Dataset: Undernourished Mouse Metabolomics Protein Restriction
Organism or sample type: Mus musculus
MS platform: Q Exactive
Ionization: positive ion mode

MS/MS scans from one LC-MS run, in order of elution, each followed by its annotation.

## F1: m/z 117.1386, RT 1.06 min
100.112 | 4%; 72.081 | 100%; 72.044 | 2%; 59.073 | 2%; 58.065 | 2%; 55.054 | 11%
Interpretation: C6H17N2+; most likely C6H16N2 as [M+H]+. No structure assigned.
Peak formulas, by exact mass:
- 72.081 C4H10N+ loss of C2H7N
- 55.054 C4H7+ loss of C2H10N2

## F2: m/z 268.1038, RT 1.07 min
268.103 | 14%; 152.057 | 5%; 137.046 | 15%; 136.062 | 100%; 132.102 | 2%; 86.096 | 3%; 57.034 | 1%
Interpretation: Adenosine, Nc1ncnc2c1ncn2C1OC(CO)C(O)C1O; C10H13N5O4, [M+H]+. No standard was run.
Peak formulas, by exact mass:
- 268.103 C10H14N5O4+ precursor
- 152.057 C5H6N5O+
- 137.046 C5H5N4O+
- 136.062 C5H6N5+ protonated adenine
Chance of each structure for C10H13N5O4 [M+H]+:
- Adenosine, Nc1ncnc2c1ncn2C1OC(CO)C(O)C1O (0.92)
- something else (0.08)

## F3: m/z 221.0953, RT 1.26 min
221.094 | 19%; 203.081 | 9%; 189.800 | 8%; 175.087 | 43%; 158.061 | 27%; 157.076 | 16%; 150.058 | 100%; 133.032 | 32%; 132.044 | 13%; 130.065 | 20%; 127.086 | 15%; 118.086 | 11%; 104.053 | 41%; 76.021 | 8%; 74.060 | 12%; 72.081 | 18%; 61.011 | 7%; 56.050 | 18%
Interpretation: C8H17N2O3S+; most likely C8H16N2O3S as [M+H]+. No structure assigned.
Peak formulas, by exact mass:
- 221.094 C8H17N2O3S+ precursor
- 150.058 C5H12NO2S+ loss of C3H5NO
- 133.032 C5H9O2S+ loss of C3H8N2O
- 127.086 C6H11N2O+ loss of C2H6O2S
- 118.086 C5H12NO2+
- 104.053 C4H10NS+
- 76.021 C2H6NS+
- 74.060 C3H8NO+
- 72.081 C4H10N+
- 61.011 C2H5S+
- 56.050 C3H6N+
Chance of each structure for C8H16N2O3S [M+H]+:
- Alanyl-methionine, CSCCC(NC(=O)C(C)N)C(=O)O (0.30)
- something else (0.70)

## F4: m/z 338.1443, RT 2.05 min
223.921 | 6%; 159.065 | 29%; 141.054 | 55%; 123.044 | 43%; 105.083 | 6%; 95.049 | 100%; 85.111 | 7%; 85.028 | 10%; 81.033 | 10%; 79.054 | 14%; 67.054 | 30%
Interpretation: C13H24NO9+; most likely C13H20O9 as [M+NH4]+. No structure assigned.
Peak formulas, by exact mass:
- 159.065 C7H11O4+
- 141.054 C7H9O3+
- 123.044 C7H7O2+
- 95.049 C6H7O+
- 85.028 C4H5O2+
- 81.033 C5H5O+
- 79.054 C6H7+
- 67.054 C5H7+

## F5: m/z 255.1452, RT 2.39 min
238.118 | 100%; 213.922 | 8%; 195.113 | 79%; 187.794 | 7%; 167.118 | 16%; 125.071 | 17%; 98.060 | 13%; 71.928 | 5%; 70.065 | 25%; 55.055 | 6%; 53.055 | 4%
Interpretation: C11H19N4O3+; most likely C11H18N4O3 as [M+H]+. No structure assigned.
Peak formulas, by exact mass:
- 238.118 C11H16N3O3+ loss of NH3
- 195.113 C10H15N2O2+ loss of CH4N2O
- 167.118 C9H15N2O+ loss of C2H4N2O2
- 125.071 C6H9N2O+
- 98.060 C5H8NO+
- 70.065 C4H8N+
- 55.055 C4H7+
Chance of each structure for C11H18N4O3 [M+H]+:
- NC(=O)NCCCC1NC(=O)C2CCCN2C1=O (in silico) (0.20)
- something else (0.80)

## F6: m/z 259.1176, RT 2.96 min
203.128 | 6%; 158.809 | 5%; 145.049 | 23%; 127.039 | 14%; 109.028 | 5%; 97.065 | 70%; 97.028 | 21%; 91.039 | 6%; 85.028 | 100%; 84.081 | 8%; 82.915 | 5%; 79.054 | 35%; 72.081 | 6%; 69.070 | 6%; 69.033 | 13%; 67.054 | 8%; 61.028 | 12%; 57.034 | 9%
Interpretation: Level 3: related to the [M+H]+ ion of 4,4-dimethyl-3-[(2S,3R,4S,5S,6R)-3,4,5-trihydroxy-6-(hydroxymethyl)oxan-2-yl]oxyoxolan-2-one, CC1(C)COC(=O)C1OC1OC(CO)C(O)C(O)C1O, with -H2O2 (-34.0055 Da). Formula C12H18O6, [M+H]+. The link is tentative.
Peak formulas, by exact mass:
- 145.049 C6H9O4+
- 127.039 C6H7O3+
- 109.028 C6H5O2+
- 97.065 C6H9O+
- 97.028 C5H5O2+
- 91.039 C3H7O3+
- 85.028 C4H5O2+
- 79.054 C6H7+
- 69.070 C5H9+
- 69.033 C4H5O+
- 67.054 C5H7+
- 61.028 C2H5O2+
- 57.034 C3H5O+

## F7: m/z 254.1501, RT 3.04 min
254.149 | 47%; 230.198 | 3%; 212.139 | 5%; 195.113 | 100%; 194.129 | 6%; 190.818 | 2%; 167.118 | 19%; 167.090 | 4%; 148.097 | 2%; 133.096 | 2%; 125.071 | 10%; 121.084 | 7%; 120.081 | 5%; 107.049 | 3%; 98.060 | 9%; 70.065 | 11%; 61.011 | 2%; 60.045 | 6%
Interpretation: C12H20N3O3+; most likely C12H19N3O3 as [M+H]+. No structure assigned.
Peak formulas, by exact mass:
- 254.149 C12H20N3O3+ precursor
- 212.139 C10H18N3O2+ loss of C2H2O
- 195.113 C10H15N2O2+ loss of C2H5NO
- 194.129 C10H16N3O+ loss of C2H4O2
- 167.118 C9H15N2O+ loss of C3H5NO2
- 125.071 C6H9N2O+
- 120.081 C8H10N+
- 98.060 C5H8NO+
- 70.065 C4H8N+
- 60.045 C2H6NO+
Chance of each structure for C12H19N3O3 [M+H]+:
- CC(=O)NCCCC1NC(=O)C2CCCN2C1=O (in silico) (0.22)
- something else (0.78)

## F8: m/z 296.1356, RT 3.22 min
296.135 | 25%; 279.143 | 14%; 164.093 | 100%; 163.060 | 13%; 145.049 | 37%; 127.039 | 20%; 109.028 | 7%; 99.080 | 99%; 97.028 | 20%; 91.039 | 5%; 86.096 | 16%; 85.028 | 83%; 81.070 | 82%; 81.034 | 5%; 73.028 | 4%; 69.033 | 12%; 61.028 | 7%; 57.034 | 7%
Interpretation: Ion C12H18N5O4+; neutral C12H17N5O4, RDBE 7; structure open.
Peak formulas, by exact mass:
- 296.135 C12H18N5O4+ precursor
- 164.093 C7H10N5+
- 145.049 C6H9O4+
- 127.039 C6H7O3+
- 109.028 C6H5O2+
- 99.080 C6H11O+
- 97.028 C5H5O2+
- 91.039 C3H7O3+
- 86.096 C5H12N+
- 85.028 C4H5O2+
- 81.070 C6H9+
- 81.034 C5H5O+
- 73.028 C3H5O2+
- 69.033 C4H5O+
- 61.028 C2H5O2+
- 57.034 C3H5O+

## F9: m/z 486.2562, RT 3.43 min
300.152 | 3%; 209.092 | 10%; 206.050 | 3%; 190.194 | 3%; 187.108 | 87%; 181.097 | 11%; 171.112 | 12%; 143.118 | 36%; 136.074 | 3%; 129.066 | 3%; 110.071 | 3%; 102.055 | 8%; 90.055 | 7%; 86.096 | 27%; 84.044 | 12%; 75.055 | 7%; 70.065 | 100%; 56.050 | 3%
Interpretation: C21H36N5O8+; most likely C21H35N5O8 as [M+H]+. No structure assigned.
Peak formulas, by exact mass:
- 209.092 C10H13N2O3+
- 187.108 C8H15N2O3+
- 181.097 C9H13N2O2+
- 171.112 C8H15N2O2+
- 143.118 C7H15N2O+
- 102.055 C4H8NO2+
- 90.055 C3H8NO2+
- 86.096 C5H12N+
- 84.044 C4H6NO+
- 75.055 C2H7N2O+
- 70.065 C4H8N+

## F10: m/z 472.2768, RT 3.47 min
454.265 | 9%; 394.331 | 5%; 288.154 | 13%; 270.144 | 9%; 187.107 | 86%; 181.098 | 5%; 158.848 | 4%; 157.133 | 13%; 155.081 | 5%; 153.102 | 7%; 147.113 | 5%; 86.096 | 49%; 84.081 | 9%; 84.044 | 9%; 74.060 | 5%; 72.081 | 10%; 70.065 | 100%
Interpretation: C21H38N5O7+; most likely C21H37N5O7 as [M+H]+. No structure assigned. Likely class: Polypeptides.
Peak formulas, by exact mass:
- 454.265 C21H36N5O6+ loss of H2O
- 288.154 C12H22N3O5+
- 270.144 C12H20N3O4+
- 187.107 C8H15N2O3+
- 181.098 C9H13N2O2+
- 157.133 C8H17N2O+
- 155.081 C7H11N2O2+
- 153.102 C8H13N2O+
- 147.113 C6H15N2O2+
- 86.096 C5H12N+
- 84.081 C5H10N+
- 84.044 C4H6NO+
- 74.060 C3H8NO+
- 72.081 C4H10N+
- 70.065 C4H8N+

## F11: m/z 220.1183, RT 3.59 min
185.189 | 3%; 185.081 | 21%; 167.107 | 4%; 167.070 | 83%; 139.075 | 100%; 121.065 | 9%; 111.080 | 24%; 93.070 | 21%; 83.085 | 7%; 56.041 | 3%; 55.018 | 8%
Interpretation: C9H18NO5+; most likely C9H14O5 as [M+NH4]+. No structure assigned.
Peak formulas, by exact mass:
- 185.081 C9H13O4+ loss of H2O + NH3
- 167.070 C9H11O3+ loss of 2 H2O + NH3
- 139.075 C8H11O2+ loss of CH7NO3
- 121.065 C8H9O+ loss of CH9NO4
- 111.080 C7H11O+
- 93.070 C7H9+
- 83.085 C6H11+
- 55.018 C3H3O+
Chance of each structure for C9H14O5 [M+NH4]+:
- 5-oxononanedioic acid, O=C(O)CCCC(=O)CCCC(=O)O (0.06)
- 4-oxononanedioic acid, O=C(O)CCCCC(=O)CCC(=O)O (0.05)
- something else (0.89)

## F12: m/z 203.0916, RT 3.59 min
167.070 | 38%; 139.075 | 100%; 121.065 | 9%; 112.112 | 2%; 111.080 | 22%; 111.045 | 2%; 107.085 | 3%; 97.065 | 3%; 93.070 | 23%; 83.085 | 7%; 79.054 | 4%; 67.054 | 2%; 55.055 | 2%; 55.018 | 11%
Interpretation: C9H15O5+; most likely C9H14O5 as [M+H]+. No structure assigned.
Peak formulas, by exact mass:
- 167.070 C9H11O3+ loss of 2 H2O
- 139.075 C8H11O2+ loss of CH2O2 + H2O
- 121.065 C8H9O+ loss of CH6O4
- 111.080 C7H11O+ loss of C2H4O4
- 93.070 C7H9+
- 83.085 C6H11+
- 79.054 C6H7+
- 55.018 C3H3O+

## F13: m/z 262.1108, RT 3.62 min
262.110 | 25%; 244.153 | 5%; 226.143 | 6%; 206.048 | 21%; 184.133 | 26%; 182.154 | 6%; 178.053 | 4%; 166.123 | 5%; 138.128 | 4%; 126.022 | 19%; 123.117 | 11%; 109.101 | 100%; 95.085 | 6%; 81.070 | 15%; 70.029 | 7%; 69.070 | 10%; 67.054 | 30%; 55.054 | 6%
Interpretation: Ion formula C11H20NO4S+; adduct and structure open.
Peak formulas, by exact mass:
- 262.110 C11H20NO4S+ precursor
- 206.048 C7H12NO4S+ loss of C4H8
- 184.133 C10H18NO2+ loss of CH2O2S
- 182.154 C11H20NO+ loss of SO3
- 166.123 C10H16NO+ loss of CH4O3S
- 138.128 C9H16N+
- 126.022 C2H8NO3S+
- 123.117 C9H15+
- 109.101 C8H13+
- 95.085 C7H11+
- 81.070 C6H9+
- 70.029 C3H4NO+
- 69.070 C5H9+
- 67.054 C5H7+
- 55.054 C4H7+

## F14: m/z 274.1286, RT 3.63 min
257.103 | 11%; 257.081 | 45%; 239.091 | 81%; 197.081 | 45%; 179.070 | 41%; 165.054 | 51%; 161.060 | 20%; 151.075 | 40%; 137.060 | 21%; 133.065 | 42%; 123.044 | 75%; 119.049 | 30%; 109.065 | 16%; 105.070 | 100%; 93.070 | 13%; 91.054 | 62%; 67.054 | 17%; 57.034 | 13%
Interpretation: Ion formula C12H20NO6+; adduct and structure open.
Peak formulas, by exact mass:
- 239.091 C12H15O5+ loss of H2O + NH3
- 197.081 C10H13O4+ loss of C2H7NO2
- 179.070 C10H11O3+ loss of C2H9NO3
- 165.054 C9H9O3+
- 161.060 C10H9O2+
- 151.075 C9H11O2+
- 137.060 C8H9O2+
- 133.065 C9H9O+
- 123.044 C7H7O2+
- 119.049 C8H7O+
- 109.065 C7H9O+
- 105.070 C8H9+
- 93.070 C7H9+
- 91.054 C7H7+
- 67.054 C5H7+
- 57.034 C3H5O+

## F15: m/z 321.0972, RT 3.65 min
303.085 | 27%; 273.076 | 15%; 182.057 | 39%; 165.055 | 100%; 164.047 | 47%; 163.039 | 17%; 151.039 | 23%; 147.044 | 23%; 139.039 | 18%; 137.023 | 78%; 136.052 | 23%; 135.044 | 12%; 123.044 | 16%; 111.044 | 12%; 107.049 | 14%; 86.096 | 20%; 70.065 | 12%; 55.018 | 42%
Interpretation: Formula only (level 4): C16H16O7, [M+H]+.
Peak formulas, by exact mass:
- 303.085 C16H15O6+ loss of H2O
- 273.076 C15H13O5+ loss of CH4O2
- 182.057 C9H10O4+•
- 165.055 C9H9O3+
- 164.047 C9H8O3+•
- 163.039 C9H7O3+
- 151.039 C8H7O3+
- 147.044 C9H7O2+
- 139.039 C7H7O3+
- 137.023 C7H5O3+
- 136.052 C8H8O2+•
- 135.044 C8H7O2+
- 123.044 C7H7O2+
- 111.044 C6H7O2+
- 107.049 C7H7O+
- 55.018 C3H3O+

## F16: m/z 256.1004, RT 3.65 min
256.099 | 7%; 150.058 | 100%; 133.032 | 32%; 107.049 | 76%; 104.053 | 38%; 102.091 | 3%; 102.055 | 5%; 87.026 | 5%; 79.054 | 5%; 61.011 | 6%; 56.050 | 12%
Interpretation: C12H18NO3S+; most likely C12H17NO3S as [M+H]+. No structure assigned. Likely class: Carboxylic acids and derivatives.
Peak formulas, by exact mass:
- 256.099 C12H18NO3S+ precursor
- 150.058 C5H12NO2S+
- 133.032 C5H9O2S+
- 107.049 C7H7O+
- 104.053 C4H10NS+
- 102.055 C4H8NO2+
- 87.026 C4H7S+
- 79.054 C6H7+
- 61.011 C2H5S+
- 56.050 C3H6N+
Chance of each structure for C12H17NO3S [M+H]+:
- CSCCC(NCc1ccccc1O)C(=O)O (0.30)
- CSCCC(NCc1ccc(O)cc1)C(=O)O (0.04)
- something else (0.66)

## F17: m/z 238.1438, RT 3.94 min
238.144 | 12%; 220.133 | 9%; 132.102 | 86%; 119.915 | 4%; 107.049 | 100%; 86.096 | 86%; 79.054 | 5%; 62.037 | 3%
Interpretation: C13H20NO3+; most likely C13H19NO3 as [M+H]+. No structure assigned.
Peak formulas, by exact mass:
- 238.144 C13H20NO3+ precursor
- 220.133 C13H18NO2+ loss of H2O
- 132.102 C6H14NO2+
- 107.049 C7H7O+
- 86.096 C5H12N+
- 79.054 C6H7+

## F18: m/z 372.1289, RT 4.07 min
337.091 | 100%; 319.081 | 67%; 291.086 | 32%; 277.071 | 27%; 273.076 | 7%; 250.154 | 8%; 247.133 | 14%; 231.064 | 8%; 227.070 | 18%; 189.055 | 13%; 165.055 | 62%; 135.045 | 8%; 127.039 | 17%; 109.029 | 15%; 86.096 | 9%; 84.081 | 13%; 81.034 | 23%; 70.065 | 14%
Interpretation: Ion formula C16H22NO9+; adduct and structure open.
Peak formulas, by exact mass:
- 337.091 C16H17O8+ loss of H2O + NH3
- 319.081 C16H15O7+ loss of 2 H2O + NH3
- 291.086 C15H15O6+ loss of CH7NO3
- 277.071 C14H13O6+ loss of C2H9NO3
- 273.076 C15H13O5+ loss of CH9NO4
- 247.133 C15H19O3+
- 231.064 C13H11O4+
- 227.070 C14H11O3+
- 189.055 C11H9O3+
- 165.055 C9H9O3+
- 135.045 C8H7O2+
- 127.039 C6H7O3+
- 109.029 C6H5O2+
- 81.034 C5H5O+

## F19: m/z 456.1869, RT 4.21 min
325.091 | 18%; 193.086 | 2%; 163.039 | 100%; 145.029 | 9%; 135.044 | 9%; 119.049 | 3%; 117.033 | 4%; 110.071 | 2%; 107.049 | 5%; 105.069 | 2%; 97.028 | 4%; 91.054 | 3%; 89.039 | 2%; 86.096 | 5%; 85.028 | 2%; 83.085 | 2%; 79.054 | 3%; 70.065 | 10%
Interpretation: C21H30NO10+; most likely C21H26O10 as [M+NH4]+. No structure assigned. Likely class: Cinnamic acids and derivatives.
Peak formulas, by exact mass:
- 325.091 C15H17O8+
- 163.039 C9H7O3+
- 145.029 C9H5O2+
- 135.044 C8H7O2+
- 117.033 C8H5O+
- 107.049 C7H7O+

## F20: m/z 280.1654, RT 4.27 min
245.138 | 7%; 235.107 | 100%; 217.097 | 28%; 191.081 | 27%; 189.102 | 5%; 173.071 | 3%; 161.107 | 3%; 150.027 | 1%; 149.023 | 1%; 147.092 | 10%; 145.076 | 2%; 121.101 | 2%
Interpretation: Ion formula probably C14H22N3O3+.
Peak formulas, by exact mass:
- 235.107 C12H15N2O3+ loss of C2H7N
- 217.097 C12H13N2O2+ loss of C2H9NO
- 191.081 C10H11N2O2+ loss of C4H11NO
- 189.102 C11H13N2O+ loss of C3H9NO2
- 147.092 C9H11N2+

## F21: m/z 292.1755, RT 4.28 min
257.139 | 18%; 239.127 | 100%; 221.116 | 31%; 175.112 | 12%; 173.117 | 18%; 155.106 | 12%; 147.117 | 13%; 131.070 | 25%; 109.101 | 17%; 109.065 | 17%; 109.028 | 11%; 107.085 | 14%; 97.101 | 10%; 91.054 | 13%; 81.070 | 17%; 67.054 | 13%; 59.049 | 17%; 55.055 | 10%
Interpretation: Ion formula C13H26NO6+; adduct and structure open.
Peak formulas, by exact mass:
- 257.139 C13H21O5+ loss of H2O + NH3
- 239.127 C13H19O4+ loss of 2 H2O + NH3
- 221.116 C13H17O3+ loss of H9NO3
- 175.112 C12H15O+
- 173.117 C9H17O3+
- 155.106 C9H15O2+
- 147.117 C11H15+
- 131.070 C6H11O3+
- 109.101 C8H13+
- 109.065 C7H9O+
- 109.028 C6H5O2+
- 107.085 C8H11+
- 97.101 C7H13+
- 91.054 C7H7+
- 81.070 C6H9+
- 67.054 C5H7+
- 59.049 C3H7O+
- 55.055 C4H7+

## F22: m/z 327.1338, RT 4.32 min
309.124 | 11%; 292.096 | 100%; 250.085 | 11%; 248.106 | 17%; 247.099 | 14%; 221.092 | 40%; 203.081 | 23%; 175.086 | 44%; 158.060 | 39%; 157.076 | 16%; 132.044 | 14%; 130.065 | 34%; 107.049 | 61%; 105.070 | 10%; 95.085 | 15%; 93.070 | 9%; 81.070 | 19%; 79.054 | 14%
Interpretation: Best formula C18H18N2O4 as [M+H]+; not identified further.
Peak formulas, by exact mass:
- 292.096 C18H14NO3+ loss of H2O + NH3
- 250.085 C16H12NO2+ loss of C2H7NO2
- 248.106 C17H14NO+ loss of CH5NO3
- 247.099 C17H13NO+•
- 221.092 C11H13N2O3+
- 203.081 C11H11N2O2+
- 175.086 C10H11N2O+
- 158.060 C10H8NO+
- 157.076 C10H9N2+
- 132.044 C8H6NO+
- 130.065 C9H8N+
- 107.049 C7H7O+
- 105.070 C8H9+
- 95.085 C7H11+
- 93.070 C7H9+
- 81.070 C6H9+
- 79.054 C6H7+

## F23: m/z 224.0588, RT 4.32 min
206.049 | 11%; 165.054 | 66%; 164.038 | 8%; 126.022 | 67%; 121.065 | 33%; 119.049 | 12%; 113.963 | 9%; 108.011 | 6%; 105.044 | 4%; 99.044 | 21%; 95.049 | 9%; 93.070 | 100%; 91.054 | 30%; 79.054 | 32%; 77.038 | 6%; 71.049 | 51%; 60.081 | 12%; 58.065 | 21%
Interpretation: C7H14NO5S+; most likely C7H13NO5S as [M+H]+. No structure assigned.
Peak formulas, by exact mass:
- 206.049 C7H12NO4S+ loss of H2O
- 164.038 C5H10NO3S+ loss of C2H4O2
- 126.022 C2H8NO3S+ loss of C5H6O2
- 113.963 C3NO2S+
- 108.011 C2H6NO2S+
- 99.044 C5H7O2+
- 95.049 C6H7O+
- 93.070 C7H9+
- 91.054 C7H7+
- 79.054 C6H7+
- 77.038 C6H5+
- 71.049 C4H7O+
- 60.081 C3H10N+
- 58.065 C3H8N+

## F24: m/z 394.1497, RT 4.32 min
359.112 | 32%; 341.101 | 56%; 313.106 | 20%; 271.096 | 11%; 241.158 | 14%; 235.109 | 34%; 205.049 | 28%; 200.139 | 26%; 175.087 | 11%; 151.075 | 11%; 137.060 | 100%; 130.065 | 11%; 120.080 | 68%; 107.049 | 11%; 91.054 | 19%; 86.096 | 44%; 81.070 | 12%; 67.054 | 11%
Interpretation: Ion formula C19H24NO8+; adduct and structure open.
Peak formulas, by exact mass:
- 359.112 C19H19O7+ loss of H2O + NH3
- 341.101 C19H17O6+ loss of 2 H2O + NH3
- 313.106 C18H17O5+ loss of CH7NO3
- 271.096 C16H15O4+
- 241.158 C17H21O+
- 205.049 C11H9O4+
- 151.075 C9H11O2+
- 137.060 C8H9O2+
- 107.049 C7H7O+
- 91.054 C7H7+
- 81.070 C6H9+
- 67.054 C5H7+

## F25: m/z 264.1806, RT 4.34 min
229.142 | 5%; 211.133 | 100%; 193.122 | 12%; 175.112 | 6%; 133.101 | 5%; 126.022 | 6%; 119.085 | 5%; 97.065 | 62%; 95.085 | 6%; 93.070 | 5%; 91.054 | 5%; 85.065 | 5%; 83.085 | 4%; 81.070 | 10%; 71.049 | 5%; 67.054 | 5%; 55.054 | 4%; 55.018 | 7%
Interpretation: Ion formula C12H26NO5+; adduct and structure open.
Peak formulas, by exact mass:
- 229.142 C12H21O4+ loss of H2O + NH3
- 211.133 C12H19O3+ loss of 2 H2O + NH3
- 193.122 C12H17O2+ loss of H9NO3
- 175.112 C12H15O+ loss of H11NO4
- 133.101 C10H13+
- 119.085 C9H11+
- 97.065 C6H9O+
- 95.085 C7H11+
- 93.070 C7H9+
- 91.054 C7H7+
- 85.065 C5H9O+
- 83.085 C6H11+
- 81.070 C6H9+
- 71.049 C4H7O+
- 67.054 C5H7+
- 55.018 C3H3O+

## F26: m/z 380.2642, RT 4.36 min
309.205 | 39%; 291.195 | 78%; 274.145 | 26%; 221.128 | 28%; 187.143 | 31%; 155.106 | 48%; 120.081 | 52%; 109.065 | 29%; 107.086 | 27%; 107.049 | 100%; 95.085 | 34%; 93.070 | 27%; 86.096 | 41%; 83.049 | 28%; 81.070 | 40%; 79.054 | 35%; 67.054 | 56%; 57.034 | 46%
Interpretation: Ion formula C18H38NO7+; adduct and structure open.
Peak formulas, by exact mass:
- 291.195 C18H27O3+ loss of H11NO4
- 155.106 C9H15O2+
- 109.065 C7H9O+
- 107.086 C8H11+
- 107.049 C7H7O+
- 95.085 C7H11+
- 93.070 C7H9+
- 83.049 C5H7O+
- 81.070 C6H9+
- 79.054 C6H7+
- 67.054 C5H7+
- 57.034 C3H5O+

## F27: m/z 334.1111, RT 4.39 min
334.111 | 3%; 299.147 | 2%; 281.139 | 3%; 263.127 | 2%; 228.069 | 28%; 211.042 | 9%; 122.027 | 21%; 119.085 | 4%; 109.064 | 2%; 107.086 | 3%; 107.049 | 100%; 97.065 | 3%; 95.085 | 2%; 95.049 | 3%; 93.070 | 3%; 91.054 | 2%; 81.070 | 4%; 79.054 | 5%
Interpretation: C17H20NO4S+; most likely C17H19NO4S as [M+H]+. No structure assigned. Likely class: Carboxylic acids and derivatives.
Peak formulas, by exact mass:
- 334.111 C17H20NO4S+ precursor
- 228.069 C10H14NO3S+
- 211.042 C10H11O3S+
- 122.027 C3H8NO2S+
- 107.049 C7H7O+
- 79.054 C6H7+

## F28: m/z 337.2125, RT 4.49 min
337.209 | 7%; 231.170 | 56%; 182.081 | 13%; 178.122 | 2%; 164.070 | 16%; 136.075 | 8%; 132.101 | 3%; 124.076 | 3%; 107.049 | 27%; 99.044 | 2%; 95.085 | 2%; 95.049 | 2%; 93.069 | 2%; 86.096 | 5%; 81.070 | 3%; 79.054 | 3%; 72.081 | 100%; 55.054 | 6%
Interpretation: C18H29N2O4+; most likely C18H28N2O4 as [M+H]+. No structure assigned.
Peak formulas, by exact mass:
- 337.209 C18H29N2O4+ precursor
- 231.170 C11H23N2O3+
- 182.081 C9H12NO3+
- 164.070 C9H10NO2+
- 136.075 C8H10NO+
- 107.049 C7H7O+
- 86.096 C5H12N+
- 72.081 C4H10N+
- 55.054 C4H7+

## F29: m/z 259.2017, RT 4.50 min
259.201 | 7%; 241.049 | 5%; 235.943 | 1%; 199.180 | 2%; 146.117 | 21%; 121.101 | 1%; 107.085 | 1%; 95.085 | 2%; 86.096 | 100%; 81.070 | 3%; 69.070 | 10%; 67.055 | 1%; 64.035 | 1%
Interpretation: C13H27N2O3+; most likely C13H26N2O3 as [M+H]+. No structure assigned.
Peak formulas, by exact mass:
- 259.201 C13H27N2O3+ precursor
- 146.117 C7H16NO2+
- 86.096 C5H12N+
- 69.070 C5H9+
